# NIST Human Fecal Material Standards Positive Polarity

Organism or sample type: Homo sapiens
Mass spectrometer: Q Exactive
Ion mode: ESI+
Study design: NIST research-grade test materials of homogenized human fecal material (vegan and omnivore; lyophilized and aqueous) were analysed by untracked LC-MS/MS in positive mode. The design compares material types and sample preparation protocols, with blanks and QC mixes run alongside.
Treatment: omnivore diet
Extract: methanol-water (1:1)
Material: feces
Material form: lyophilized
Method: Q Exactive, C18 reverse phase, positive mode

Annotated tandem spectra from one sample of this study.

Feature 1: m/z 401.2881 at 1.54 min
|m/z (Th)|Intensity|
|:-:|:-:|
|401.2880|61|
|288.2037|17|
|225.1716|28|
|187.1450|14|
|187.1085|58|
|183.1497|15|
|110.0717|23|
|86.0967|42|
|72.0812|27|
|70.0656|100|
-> C18H37N6O4+; most likely C18H36N6O4 as [M+H]+. No structure assigned. Likely class: Polypeptides.
Peak assignments: 70.0656 C4H8N+; 72.0812 C4H10N+; 86.0967 C5H12N+; 110.0717 C5H8N3+; 183.1497 C10H19N2O+; 187.1085 C8H15N2O3+; 187.1450 C9H19N2O2+; 225.1716 C11H21N4O+ loss of C7H16N2O3; 288.2037 C12H26N5O3+ loss of C6H11NO; 401.2880 C18H37N6O4+ (precursor)

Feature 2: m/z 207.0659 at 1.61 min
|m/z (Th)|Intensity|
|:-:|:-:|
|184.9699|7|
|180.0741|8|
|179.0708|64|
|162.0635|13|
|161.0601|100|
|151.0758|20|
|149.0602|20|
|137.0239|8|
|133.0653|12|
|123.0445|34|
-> Ion formula C11H11O4+; adduct and structure open.
Peak assignments: 123.0445 C7H7O2+ loss of C4H4O2; 133.0653 C9H9O+ loss of C2H2O3; 137.0239 C7H5O3+ loss of C4H6O; 149.0602 C9H9O2+ loss of C2H2O2; 151.0758 C9H11O2+ loss of C2O2; 161.0601 C10H9O2+ loss of CH2O2; 179.0708 C10H11O3+ loss of CO

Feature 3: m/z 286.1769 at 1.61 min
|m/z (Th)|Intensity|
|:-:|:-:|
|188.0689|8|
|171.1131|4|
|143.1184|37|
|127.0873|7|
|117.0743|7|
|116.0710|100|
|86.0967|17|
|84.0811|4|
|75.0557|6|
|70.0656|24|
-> Level 3: related to the [M+H]+ ion of Valylproline, CC(C)C(N)C(=O)N1CCCC1C(=O)O, with +C3H5NO (+71.0371 Da). So [M+H]+ of C13H23N3O4. Treat the relationship as a lead only.
Peak assignments: 70.0656 C4H8N+; 84.0811 C5H10N+; 86.0967 C5H12N+; 116.0710 C5H10NO2+ loss of C8H14N2O2; 127.0873 C6H11N2O+ loss of C7H13NO3; 143.1184 C7H15N2O+ loss of C6H9NO3

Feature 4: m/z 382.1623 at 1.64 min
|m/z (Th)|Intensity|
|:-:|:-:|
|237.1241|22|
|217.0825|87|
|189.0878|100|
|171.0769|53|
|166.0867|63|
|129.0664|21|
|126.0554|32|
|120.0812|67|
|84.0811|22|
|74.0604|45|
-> C17H24N3O7+; most likely C17H23N3O7 as [M+H]+. No structure assigned.
Structure candidates for C17H23N3O7 [M+H]+, most likely first: Ser-Glu-Phe, NC(CO)C(=O)NC(CCC(=O)O)C(=O)NC(Cc1ccccc1)C(=O)O 48%; not listed 52%
Peak assignments: 74.0604 C3H8NO+; 84.0811 C5H10N+; 120.0812 C8H10N+; 126.0554 C6H8NO2+; 129.0664 C5H9N2O2+; 166.0867 C9H12NO2+; 171.0769 C7H11N2O3+; 189.0878 C7H13N2O4+ loss of C10H11NO3; 217.0825 C8H13N2O5+ loss of C9H11NO2; 237.1241 C12H17N2O3+ loss of C5H7NO4

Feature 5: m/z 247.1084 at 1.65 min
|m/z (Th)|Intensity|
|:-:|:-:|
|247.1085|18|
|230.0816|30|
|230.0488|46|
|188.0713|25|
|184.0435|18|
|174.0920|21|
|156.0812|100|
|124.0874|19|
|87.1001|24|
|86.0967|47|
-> C13H15N2O3+; most likely C13H14N2O3 as [M+H]+. No structure assigned.
Structure candidates for C13H14N2O3 [M+H]+, most likely first: O=C(O)C1Cc2c([nH]c3ccccc23)C(CO)N1 43%; 2-amino-5-(1H-indol-3-yl)-4-oxopentanoic acid, NC(CC(=O)Cc1c[nH]c2ccccc12)C(=O)O 4%; not listed 53%
Peak assignments: 156.0812 C11H10N+ loss of C2H5NO3; 174.0920 C11H12NO+ loss of C2H3NO2; 188.0713 C11H10NO2+ loss of C2H5NO; 230.0816 C13H12NO3+ loss of NH3; 247.1085 C13H15N2O3+ (precursor)

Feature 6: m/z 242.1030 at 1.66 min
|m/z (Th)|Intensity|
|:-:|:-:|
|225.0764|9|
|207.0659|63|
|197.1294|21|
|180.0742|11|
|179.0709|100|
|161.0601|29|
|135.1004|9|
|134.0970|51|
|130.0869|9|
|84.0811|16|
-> Ion formula C11H16NO5+; adduct and structure open.
Peak assignments: 161.0601 C10H9O2+ loss of CH7NO3; 179.0709 C10H11O3+ loss of CH5NO2; 207.0659 C11H11O4+ loss of H2O + NH3; 225.0764 C11H13O5+ loss of NH3

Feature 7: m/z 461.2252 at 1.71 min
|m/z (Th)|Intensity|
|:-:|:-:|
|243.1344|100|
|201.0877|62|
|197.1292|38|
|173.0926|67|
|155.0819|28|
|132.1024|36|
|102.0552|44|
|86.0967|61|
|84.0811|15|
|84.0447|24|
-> C19H33N4O9+; most likely C19H32N4O9 as [M+H]+. No structure assigned.
Peak assignments: 84.0447 C4H6NO+; 84.0811 C5H10N+; 86.0967 C5H12N+; 102.0552 C4H8NO2+; 132.1024 C6H14NO2+; 155.0819 C7H11N2O2+; 173.0926 C7H13N2O3+; 197.1292 C10H17N2O2+; 201.0877 C8H13N2O4+; 243.1344 C11H19N2O4+

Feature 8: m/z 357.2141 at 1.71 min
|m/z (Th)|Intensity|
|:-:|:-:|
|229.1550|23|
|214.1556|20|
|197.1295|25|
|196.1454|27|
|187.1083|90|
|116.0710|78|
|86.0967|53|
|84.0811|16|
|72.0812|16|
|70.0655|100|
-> C16H29N4O5+; most likely C16H28N4O5 as [M+H]+. No structure assigned. Likely class: Carboxylic acids and derivatives.
Structure candidates for C16H28N4O5 [M+H]+, most likely first: Gln-Ile-Pro, CCC(C)C(NC(=O)C(N)CCC(N)=O)C(=O)N1CCCC1C(=O)O 14%; Gln-Leu-Pro, CC(C)CC(NC(=O)C(N)CCC(N)=O)C(=O)N1CCCC1C(=O)O 8%; not listed 78%
Peak assignments: 70.0655 C4H8N+; 72.0812 C4H10N+; 84.0811 C5H10N+; 86.0967 C5H12N+; 116.0710 C5H10NO2+; 187.1083 C8H15N2O3+ loss of C8H14N2O2; 196.1454 C10H18N3O+ loss of C6H11NO4; 197.1295 C10H17N2O2+ loss of C6H12N2O3; 214.1556 C10H20N3O2+ loss of C6H9NO3; 229.1550 C11H21N2O3+ loss of C5H8N2O2

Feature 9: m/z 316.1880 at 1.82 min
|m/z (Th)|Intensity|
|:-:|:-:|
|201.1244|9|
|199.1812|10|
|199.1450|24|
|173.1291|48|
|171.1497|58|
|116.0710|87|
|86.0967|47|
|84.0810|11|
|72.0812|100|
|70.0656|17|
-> C14H26N3O5+; most likely C14H25N3O5 as [M+H]+. No structure assigned.
Peak assignments: 70.0656 C4H8N+; 72.0812 C4H10N+; 84.0810 C5H10N+; 86.0967 C5H12N+; 116.0710 C5H10NO2+; 171.1497 C9H19N2O+ loss of C5H7NO4; 173.1291 C8H17N2O2+ loss of C6H9NO3; 199.1450 C10H19N2O2+ loss of C4H7NO3; 199.1812 C11H23N2O+ loss of C3H3NO4; 201.1244 C9H17N2O3+ loss of C5H9NO2

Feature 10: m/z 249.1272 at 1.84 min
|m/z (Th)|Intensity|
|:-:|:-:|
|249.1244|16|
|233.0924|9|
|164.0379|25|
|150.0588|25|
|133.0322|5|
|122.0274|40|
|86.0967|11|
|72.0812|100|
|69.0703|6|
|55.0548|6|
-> Ion formula C10H21N2O3S+; adduct and structure open. Likely class: Carboxylic acids and derivatives.
Peak assignments: 55.0548 C4H7+ loss of C6H14N2O3S; 69.0703 C5H9+ loss of C5H12N2O3S; 72.0812 C4H10N+ loss of C6H11NO3S; 86.0967 C5H12N+ loss of C5H9NO3S; 122.0274 C3H8NO2S+ loss of C7H13NO; 133.0322 C5H9O2S+ loss of C5H12N2O; 150.0588 C5H12NO2S+ loss of C5H9NO; 164.0379 C5H10NO3S+ loss of C5H11N

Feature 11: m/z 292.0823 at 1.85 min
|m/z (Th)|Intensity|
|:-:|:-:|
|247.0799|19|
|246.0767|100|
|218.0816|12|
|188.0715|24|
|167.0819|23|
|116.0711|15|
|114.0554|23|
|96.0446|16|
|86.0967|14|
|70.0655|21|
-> Ion formula C14H14NO6+; adduct and structure open.
Peak assignments: 70.0655 C4H8N+; 96.0446 C5H6NO+ loss of C9H8O5; 114.0554 C5H8NO2+ loss of C9H6O4; 188.0715 C11H10NO2+ loss of C3H4O4; 218.0816 C12H12NO3+ loss of C2H2O3; 246.0767 C13H12NO4+ loss of CH2O2

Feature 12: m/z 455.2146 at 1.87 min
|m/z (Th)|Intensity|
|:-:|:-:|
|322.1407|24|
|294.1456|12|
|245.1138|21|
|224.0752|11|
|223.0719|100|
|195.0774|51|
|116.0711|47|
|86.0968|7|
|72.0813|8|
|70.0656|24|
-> Ion formula C20H31N4O8+; adduct and structure open. This ion alone may not settle the call.
Peak assignments: 70.0656 C4H8N+; 72.0813 C4H10N+; 86.0968 C5H12N+; 116.0711 C5H10NO2+; 195.0774 C9H11N2O3+; 223.0719 C10H11N2O4+; 245.1138 C10H17N2O5+; 294.1456 C14H20N3O4+ loss of C6H11NO4; 322.1407 C15H20N3O5+ loss of C5H11NO3

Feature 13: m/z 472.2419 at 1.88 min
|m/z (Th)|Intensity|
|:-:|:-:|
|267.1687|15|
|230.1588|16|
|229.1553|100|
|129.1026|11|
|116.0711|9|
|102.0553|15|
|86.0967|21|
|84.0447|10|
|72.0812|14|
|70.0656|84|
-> C20H34N5O8+; most likely C20H33N5O8 as [M+H]+. No structure assigned.
Peak assignments: 70.0656 C4H8N+; 72.0812 C4H10N+; 84.0447 C4H6NO+; 86.0967 C5H12N+; 102.0553 C4H8NO2+; 116.0711 C5H10NO2+; 129.1026 C6H13N2O+; 229.1553 C11H21N2O3+

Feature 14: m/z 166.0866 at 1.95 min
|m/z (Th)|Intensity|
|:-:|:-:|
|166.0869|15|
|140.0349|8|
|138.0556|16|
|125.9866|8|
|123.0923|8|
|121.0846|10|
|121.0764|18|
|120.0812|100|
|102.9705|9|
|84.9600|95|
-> Ion formula C9H12NO2+; adduct and structure open. Possibly formed in the source.
Peak assignments: 120.0812 C8H10N+ loss of CH2O2; 138.0556 C7H8NO2+ loss of C2H4; 166.0869 C9H12NO2+ (precursor)

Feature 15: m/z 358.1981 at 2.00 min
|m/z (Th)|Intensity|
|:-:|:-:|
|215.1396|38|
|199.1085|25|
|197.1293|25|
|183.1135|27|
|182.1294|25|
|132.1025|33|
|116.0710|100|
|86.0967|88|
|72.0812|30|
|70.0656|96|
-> C16H28N3O6+; most likely C16H27N3O6 as [M+H]+. No structure assigned. Likely class: Carboxylic acids and derivatives.
Structure candidates for C16H27N3O6 [M+H]+, most likely first: Glu-Ile-Pro, CCC(C)C(NC(=O)C(N)CCC(=O)O)C(=O)N1CCCC1C(=O)O 23%; Glu-Leu-Pro, CC(C)CC(NC(=O)C(N)CCC(=O)O)C(=O)N1CCCC1C(=O)O 11%; not listed 66%
Peak assignments: 70.0656 C4H8N+; 72.0812 C4H10N+; 86.0967 C5H12N+; 116.0710 C5H10NO2+; 132.1025 C6H14NO2+; 182.1294 C9H16N3O+ loss of C7H12O5; 183.1135 C9H15N2O2+ loss of C7H13NO4; 197.1293 C10H17N2O2+ loss of C6H11NO4; 199.1085 C9H15N2O3+ loss of C7H13NO3; 215.1396 C10H19N2O3+ loss of C6H9NO3

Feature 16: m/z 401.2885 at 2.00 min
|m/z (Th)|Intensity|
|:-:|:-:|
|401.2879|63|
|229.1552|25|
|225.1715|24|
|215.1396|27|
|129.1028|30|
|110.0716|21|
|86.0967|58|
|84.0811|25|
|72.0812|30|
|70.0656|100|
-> [M+H]+ of C18H36N6O4: isoleucylleucylarginine, CCC(C)C(N)C(=O)NC(CC(C)C)C(=O)NC(CCCN=C(N)N)C(=O)O, or an isomer much like it. Likely class: Polypeptides.
Peak assignments: 70.0656 C4H8N+; 72.0812 C4H10N+; 84.0811 C5H10N+; 86.0967 C5H12N+; 110.0716 C5H8N3+; 129.1028 C6H13N2O+; 215.1396 C10H19N2O3+ loss of C8H18N4O; 225.1715 C11H21N4O+ loss of C7H16N2O3; 229.1552 C11H21N2O3+ loss of C7H16N4O; 401.2879 C18H37N6O4+ (precursor)

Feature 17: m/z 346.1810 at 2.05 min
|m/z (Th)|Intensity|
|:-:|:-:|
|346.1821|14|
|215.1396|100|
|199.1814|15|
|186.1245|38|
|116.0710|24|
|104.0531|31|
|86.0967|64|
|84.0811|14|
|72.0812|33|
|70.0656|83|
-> C15H28N3O4S+; most likely C15H27N3O4S as [M+H]+. No structure assigned.
Structure candidates for C15H27N3O4S [M+H]+, most likely first: Met-Pro-Val, CSCCC(N)C(=O)N1CCCC1C(=O)NC(C(=O)O)C(C)C 32%; not listed 68%
Peak assignments: 70.0656 C4H8N+; 72.0812 C4H10N+; 84.0811 C5H10N+; 86.0967 C5H12N+; 104.0531 C4H10NS+; 116.0710 C5H10NO2+; 186.1245 C8H16N3O2+ loss of C7H12O2S; 199.1814 C11H23N2O+ loss of C4H5NO3S; 215.1396 C10H19N2O3+ loss of C5H9NOS; 346.1821 C15H28N3O4S+ (precursor)

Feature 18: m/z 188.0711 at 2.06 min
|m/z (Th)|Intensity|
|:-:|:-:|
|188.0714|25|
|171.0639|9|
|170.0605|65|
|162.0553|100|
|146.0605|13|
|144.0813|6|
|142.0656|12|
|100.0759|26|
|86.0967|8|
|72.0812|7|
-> Ion formula C11H10NO2+; adduct and structure open. Possibly formed in the source.
Peak assignments: 142.0656 C10H8N+ loss of CH2O2; 144.0813 C10H10N+ loss of CO2; 146.0605 C9H8NO+ loss of C2H2O; 162.0553 C9H8NO2+ loss of C2H2; 170.0605 C11H8NO+ loss of H2O; 188.0714 C11H10NO2+ (precursor)

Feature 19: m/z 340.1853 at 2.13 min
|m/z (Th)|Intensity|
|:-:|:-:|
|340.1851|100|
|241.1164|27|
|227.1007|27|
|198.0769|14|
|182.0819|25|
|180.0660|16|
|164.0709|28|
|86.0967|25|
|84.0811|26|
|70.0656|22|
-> C14H27N3NaO5+; most likely C14H27N3O5 as [M+Na]+. No structure assigned.
Peak assignments: 70.0656 C4H8N+; 84.0811 C5H10N+; 86.0967 C5H12N+; 164.0709 C9H10NO2+ loss of C5H17N2NaO3; 180.0660 C9H10NO3+ loss of C5H17N2NaO2; 182.0819 C9H12NO3+ loss of C5H15N2NaO2; 198.0769 C9H12NO4+ loss of C5H15N2NaO; 227.1007 C8H16N2NaO4+ loss of C6H11NO; 241.1164 C9H18N2NaO4+ loss of C5H9NO; 340.1851 C14H27N3NaO5+ (precursor)

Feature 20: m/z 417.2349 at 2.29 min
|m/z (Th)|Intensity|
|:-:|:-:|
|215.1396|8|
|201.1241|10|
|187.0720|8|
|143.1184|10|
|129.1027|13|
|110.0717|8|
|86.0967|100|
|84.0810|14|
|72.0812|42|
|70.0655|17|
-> C18H33N4O7+; most likely C18H32N4O7 as [M+H]+. No structure assigned.
Peak assignments: 70.0655 C4H8N+; 72.0812 C4H10N+; 84.0810 C5H10N+; 86.0967 C5H12N+; 110.0717 C5H8N3+; 129.1027 C6H13N2O+; 143.1184 C7H15N2O+; 187.0720 C7H11N2O4+; 201.1241 C9H17N2O3+; 215.1396 C10H19N2O3+

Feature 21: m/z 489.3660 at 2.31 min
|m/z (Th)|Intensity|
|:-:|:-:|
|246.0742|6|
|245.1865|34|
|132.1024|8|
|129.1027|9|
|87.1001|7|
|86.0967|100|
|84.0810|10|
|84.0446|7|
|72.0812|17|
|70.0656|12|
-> Ion formula C24H49N4O6+; adduct and structure open. Likely class: Carboxylic acids and derivatives.
Structure candidates for C12H24N2O3 [2M+H]+, most likely first: H-Leu-Ile-OH, CCC(C)C(NC(=O)C(N)CC(C)C)C(=O)O 27%; Leucylleucine, CC(C)CC(N)C(=O)NC(CC(C)C)C(=O)O 13%; Isoleucylisoleucine, CCC(C)C(N)C(=O)NC(C(=O)O)C(C)CC 11%; H-Ile-Leu-OH, CCC(C)C(N)C(=O)NC(CC(C)C)C(=O)O 9%; not listed 40%
Peak assignments: 70.0656 C4H8N+; 72.0812 C4H10N+; 84.0446 C4H6NO+; 84.0810 C5H10N+; 86.0967 C5H12N+; 129.1027 C6H13N2O+; 132.1024 C6H14NO2+; 245.1865 C12H25N2O3+

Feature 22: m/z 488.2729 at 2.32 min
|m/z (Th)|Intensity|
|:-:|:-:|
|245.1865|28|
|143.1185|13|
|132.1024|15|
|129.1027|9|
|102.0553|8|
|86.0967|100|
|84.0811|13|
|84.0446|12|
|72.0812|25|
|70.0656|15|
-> C21H38N5O8+; most likely C21H37N5O8 as [M+H]+. No structure assigned.
Peak assignments: 70.0656 C4H8N+; 72.0812 C4H10N+; 84.0446 C4H6NO+; 84.0811 C5H10N+; 86.0967 C5H12N+; 102.0553 C4H8NO2+; 129.1027 C6H13N2O+; 132.1024 C6H14NO2+; 143.1185 C7H15N2O+; 245.1865 C12H25N2O3+

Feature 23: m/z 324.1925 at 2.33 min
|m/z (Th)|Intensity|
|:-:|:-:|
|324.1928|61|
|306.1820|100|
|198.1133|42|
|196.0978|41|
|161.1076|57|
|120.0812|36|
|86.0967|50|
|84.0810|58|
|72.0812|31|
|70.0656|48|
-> Tentative composition C16H26N3O4+.
Peak assignments: 70.0656 C4H8N+; 72.0812 C4H10N+; 84.0810 C5H10N+; 86.0967 C5H12N+; 120.0812 C8H10N+; 161.1076 C10H13N2+ loss of C6H13NO4; 196.0978 C10H14NO3+ loss of C6H12N2O; 198.1133 C10H16NO3+ loss of C6H10N2O; 306.1820 C16H24N3O3+ loss of H2O; 324.1928 C16H26N3O4+ (precursor)

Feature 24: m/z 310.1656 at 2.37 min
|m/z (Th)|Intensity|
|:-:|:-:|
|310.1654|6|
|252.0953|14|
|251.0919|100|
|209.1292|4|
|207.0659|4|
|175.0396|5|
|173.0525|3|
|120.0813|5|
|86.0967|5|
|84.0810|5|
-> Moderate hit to Sinapine, COc1cc(C=CC(=O)OCC[N+](C)(C)C)cc(OC)c1O; C16H24NO5 as [M]+. The formula is firmer than the structure. Compound class: Phenylpropanoids and polyketides / Cinnamic acids and derivatives.
Peak assignments: 207.0659 C11H11O4+ loss of C5H13NO; 251.0919 C13H15O5+ loss of C3H9N; 310.1654 C16H24NO5+ (precursor)

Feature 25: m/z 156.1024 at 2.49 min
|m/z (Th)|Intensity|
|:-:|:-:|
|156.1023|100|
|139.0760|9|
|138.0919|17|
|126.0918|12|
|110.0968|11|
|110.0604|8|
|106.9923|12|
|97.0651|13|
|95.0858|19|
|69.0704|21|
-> Ion formula C8H14NO2+; adduct and structure open.
Peak assignments: 69.0704 C5H9+ loss of C3H5NO2; 95.0858 C7H11+ loss of CH3NO2; 97.0651 C6H9O+ loss of C2H5NO; 110.0604 C6H8NO+ loss of C2H6O; 110.0968 C7H12N+ loss of CH2O2; 126.0918 C7H12NO+ loss of CH2O; 138.0919 C8H12NO+ loss of H2O; 139.0760 C8H11O2+ loss of NH3; 156.1023 C8H14NO2+ (precursor)

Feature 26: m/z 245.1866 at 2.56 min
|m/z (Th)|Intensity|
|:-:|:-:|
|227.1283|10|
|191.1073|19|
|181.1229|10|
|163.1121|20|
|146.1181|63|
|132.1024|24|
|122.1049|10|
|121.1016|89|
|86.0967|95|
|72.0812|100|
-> C12H25N2O3+; most likely C12H24N2O3 as [M+H]+. No structure assigned. Likely class: Carboxylic acids and derivatives.
Structure candidates for C12H24N2O3 [M+H]+, most likely first: COC(=O)C(CC(C)C)NC(=O)C(N)C(C)C 11%; not listed 89%
Peak assignments: 72.0812 C4H10N+ loss of C8H15NO3; 86.0967 C5H12N+ loss of C7H13NO3; 121.1016 C9H13+ loss of C3H12N2O3; 132.1024 C6H14NO2+ loss of C6H11NO; 146.1181 C7H16NO2+ loss of C5H9NO; 163.1121 C11H15O+ loss of CH10N2O2; 181.1229 C11H17O2+ loss of CH8N2O

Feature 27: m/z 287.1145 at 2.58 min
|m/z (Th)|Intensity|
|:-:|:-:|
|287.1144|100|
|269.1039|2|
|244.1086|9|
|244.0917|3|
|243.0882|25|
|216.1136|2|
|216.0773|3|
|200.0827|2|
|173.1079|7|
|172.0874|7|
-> Ion formula C14H15N4O3+; adduct and structure open. Likely class: Pteridines and derivatives.
Peak assignments: 172.0874 C10H10N3+ loss of C4H5NO3; 173.1079 C11H13N2+ loss of C3H2N2O3; 200.0827 C11H10N3O+ loss of C3H5NO2; 216.0773 C11H10N3O2+ loss of C3H5NO; 216.1136 C12H14N3O+ loss of C2HNO2; 243.0882 C12H11N4O2+ loss of C2H4O; 244.1086 C13H14N3O2+ loss of HNCO; 269.1039 C14H13N4O2+ loss of H2O; 287.1144 C14H15N4O3+ (precursor)

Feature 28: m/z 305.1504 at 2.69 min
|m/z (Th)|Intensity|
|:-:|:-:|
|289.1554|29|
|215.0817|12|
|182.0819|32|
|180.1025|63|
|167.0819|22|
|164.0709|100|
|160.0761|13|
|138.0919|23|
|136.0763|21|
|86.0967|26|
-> Tentative composition C16H21N2O4+.
Peak assignments: 86.0967 C5H12N+; 136.0763 C8H10NO+ loss of C8H11NO3; 138.0919 C8H12NO+ loss of C8H9NO3; 160.0761 C10H10NO+ loss of C6H11NO3; 164.0709 C9H10NO2+ loss of C7H11NO2; 167.0819 C8H11N2O2+ loss of C8H10O2; 180.1025 C10H14NO2+ loss of C6H7NO2; 182.0819 C9H12NO3+ loss of C7H9NO; 215.0817 C12H11N2O2+ loss of C4H10O2

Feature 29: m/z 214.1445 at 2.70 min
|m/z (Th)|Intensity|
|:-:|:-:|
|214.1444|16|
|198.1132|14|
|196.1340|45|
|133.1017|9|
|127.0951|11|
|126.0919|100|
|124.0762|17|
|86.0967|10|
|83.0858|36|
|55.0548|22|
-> Ion formula C11H20NO3+; adduct and structure open.
Peak assignments: 55.0548 C4H7+ loss of C7H13NO3; 83.0858 C6H11+ loss of C5H9NO3; 86.0967 C5H12N+ loss of C6H8O3; 124.0762 C7H10NO+ loss of C4H10O2; 126.0919 C7H12NO+ loss of C4H8O2; 133.1017 C10H13+ loss of CH7NO3; 196.1340 C11H18NO2+ loss of H2O; 198.1132 C10H16NO3+ loss of CH4; 214.1444 C11H20NO3+ (precursor)

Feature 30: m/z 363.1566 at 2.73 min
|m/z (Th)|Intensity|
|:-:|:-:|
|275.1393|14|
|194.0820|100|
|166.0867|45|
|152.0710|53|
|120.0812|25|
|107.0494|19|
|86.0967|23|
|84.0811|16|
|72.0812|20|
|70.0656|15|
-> C18H23N2O6+; most likely C18H22N2O6 as [M+H]+. No structure assigned.
Peak assignments: 70.0656 C4H8N+; 72.0812 C4H10N+; 84.0811 C5H10N+; 86.0967 C5H12N+; 107.0494 C7H7O+; 120.0812 C8H10N+; 152.0710 C8H10NO2+; 166.0867 C9H12NO2+ loss of C9H11NO4; 194.0820 C10H12NO3+ loss of C8H11NO3; 275.1393 C15H19N2O3+ loss of C3H4O3

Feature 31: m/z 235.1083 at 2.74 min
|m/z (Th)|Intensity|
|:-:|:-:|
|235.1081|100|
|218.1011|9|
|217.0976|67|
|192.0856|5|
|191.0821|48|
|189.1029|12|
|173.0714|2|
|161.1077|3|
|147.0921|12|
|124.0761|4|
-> Ion formula C12H15N2O3+; adduct and structure open.
Peak assignments: 124.0761 C7H10NO+ loss of C5H5NO2; 147.0921 C9H11N2+ loss of C3H4O3; 161.1077 C10H13N2+ loss of C2H2O3; 189.1029 C11H13N2O+ loss of CH2O2; 191.0821 C10H11N2O2+ loss of C2H4O; 217.0976 C12H13N2O2+ loss of H2O; 235.1081 C12H15N2O3+ (precursor)

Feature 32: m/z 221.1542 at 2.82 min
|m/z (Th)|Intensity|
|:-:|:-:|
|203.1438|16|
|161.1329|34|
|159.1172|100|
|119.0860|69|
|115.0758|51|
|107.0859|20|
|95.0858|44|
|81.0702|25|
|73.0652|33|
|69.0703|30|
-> C14H21O2+; most likely C14H20O2 as [M+H]+. No structure assigned.
Peak assignments: 69.0703 C5H9+ loss of C9H12O2; 73.0652 C4H9O+ loss of C10H12O; 81.0702 C6H9+ loss of C8H12O2; 95.0858 C7H11+ loss of C7H10O2; 107.0859 C8H11+ loss of C6H10O2; 115.0758 C6H11O2+ loss of C8H10; 119.0860 C9H11+ loss of C5H10O2; 159.1172 C12H15+ loss of C2H6O2; 161.1329 C12H17+ loss of C2H4O2; 203.1438 C14H19O+ loss of H2O

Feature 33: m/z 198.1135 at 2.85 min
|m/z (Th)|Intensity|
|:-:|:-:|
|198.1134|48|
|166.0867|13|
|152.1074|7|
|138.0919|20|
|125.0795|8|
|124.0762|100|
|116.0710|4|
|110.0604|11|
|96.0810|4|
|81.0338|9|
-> C10H16NO3+; most likely C10H15NO3 as [M+H]+. No structure assigned.
Structure candidates for C10H15NO3 [M+H]+, most likely first: 2-Carbomethoxytropinone, COC(=O)C1C(=O)CC2CCC1N2C 8%; (4-ethyl-1-methyl-5-oxo-2H-pyrrol-2-yl) propanoate, CCC(=O)OC1C=C(CC)C(=O)N1C 3%; not listed 89%
Peak assignments: 81.0338 C5H5O+ loss of C5H11NO2; 110.0604 C6H8NO+ loss of C4H8O2; 116.0710 C5H10NO2+ loss of C5H6O; 124.0762 C7H10NO+ loss of C3H6O2; 138.0919 C8H12NO+ loss of C2H4O2; 152.1074 C9H14NO+ loss of CH2O2; 166.0867 C9H12NO2+ loss of CH4O; 198.1134 C10H16NO3+ (precursor)

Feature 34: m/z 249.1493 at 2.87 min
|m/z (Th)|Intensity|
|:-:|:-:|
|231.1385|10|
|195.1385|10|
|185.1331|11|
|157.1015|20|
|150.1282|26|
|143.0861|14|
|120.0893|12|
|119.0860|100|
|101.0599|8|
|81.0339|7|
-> Ion formula C15H21O3+; adduct and structure open.
Peak assignments: 81.0339 C5H5O+ loss of C10H16O2; 101.0599 C5H9O2+ loss of C10H12O; 119.0860 C9H11+ loss of C6H10O3; 143.0861 C11H11+ loss of C4H10O3; 157.1015 C12H13+ loss of C3H8O3; 185.1331 C14H17+ loss of CH2O2 + H2O; 195.1385 C12H19O2+ loss of C3H2O; 231.1385 C15H19O2+ loss of H2O

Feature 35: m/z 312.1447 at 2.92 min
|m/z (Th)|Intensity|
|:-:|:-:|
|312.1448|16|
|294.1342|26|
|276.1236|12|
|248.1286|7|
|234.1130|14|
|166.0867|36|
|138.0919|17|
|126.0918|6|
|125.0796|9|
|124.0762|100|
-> Ion formula C15H22NO6+; adduct and structure open.
Peak assignments: 124.0762 C7H10NO+ loss of C8H12O5; 126.0918 C7H12NO+ loss of C8H10O5; 138.0919 C8H12NO+ loss of C7H10O5; 166.0867 C9H12NO2+ loss of C6H10O4; 234.1130 C13H16NO3+ loss of C2H6O3; 248.1286 C14H18NO3+ loss of CH2O2 + H2O; 276.1236 C15H18NO4+ loss of 2 H2O; 294.1342 C15H20NO5+ loss of H2O; 312.1448 C15H22NO6+ (precursor)

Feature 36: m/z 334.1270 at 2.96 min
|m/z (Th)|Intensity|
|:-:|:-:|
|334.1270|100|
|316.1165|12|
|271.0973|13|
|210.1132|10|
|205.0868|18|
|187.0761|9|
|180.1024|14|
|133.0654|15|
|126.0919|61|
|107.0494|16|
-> Ion formula C15H21NNaO6+; adduct and structure open. This ion alone may not settle the call.
Peak assignments: 107.0494 C7H7O+; 126.0919 C7H12NO+; 133.0654 C9H9O+; 180.1024 C10H14NO2+ loss of C5H7NaO4; 187.0761 C12H11O2+ loss of C3H10NNaO4; 205.0868 C12H13O3+ loss of C3H8NNaO3; 210.1132 C11H16NO3+ loss of C4H5NaO3; 316.1165 C15H19NNaO5+ loss of H2O; 334.1270 C15H21NNaO6+ (precursor)

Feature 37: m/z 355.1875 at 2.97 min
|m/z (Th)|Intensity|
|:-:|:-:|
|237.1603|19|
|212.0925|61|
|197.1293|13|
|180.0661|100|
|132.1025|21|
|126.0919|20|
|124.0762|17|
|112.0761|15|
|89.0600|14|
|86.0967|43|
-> Tentative composition C17H27N2O6+. This ion alone may not settle the call.
Peak assignments: 86.0967 C5H12N+; 89.0600 C4H9O2+; 112.0761 C6H10NO+; 124.0762 C7H10NO+; 126.0919 C7H12NO+; 132.1025 C6H14NO2+; 180.0661 C9H10NO3+ loss of C8H17NO3; 197.1293 C10H17N2O2+ loss of C7H10O4; 212.0925 C10H14NO4+ loss of C7H13NO2; 237.1603 C13H21N2O2+ loss of C4H6O4

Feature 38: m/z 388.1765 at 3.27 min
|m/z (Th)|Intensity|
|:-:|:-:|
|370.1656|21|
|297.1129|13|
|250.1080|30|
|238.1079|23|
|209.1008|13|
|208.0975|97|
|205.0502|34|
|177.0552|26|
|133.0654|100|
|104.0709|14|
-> C21H26NO6+; most likely C21H25NO6 as [M+H]+. No structure assigned.
Peak assignments: 104.0709 C4H10NO2+; 133.0654 C9H9O+; 177.0552 C10H9O3+; 205.0502 C11H9O4+ loss of C10H17NO2; 208.0975 C11H14NO3+ loss of C10H12O3; 238.1079 C12H16NO4+ loss of C9H10O2; 250.1080 C13H16NO4+ loss of C8H10O2; 297.1129 C18H17O4+ loss of C3H9NO2; 370.1656 C21H24NO5+ loss of H2O
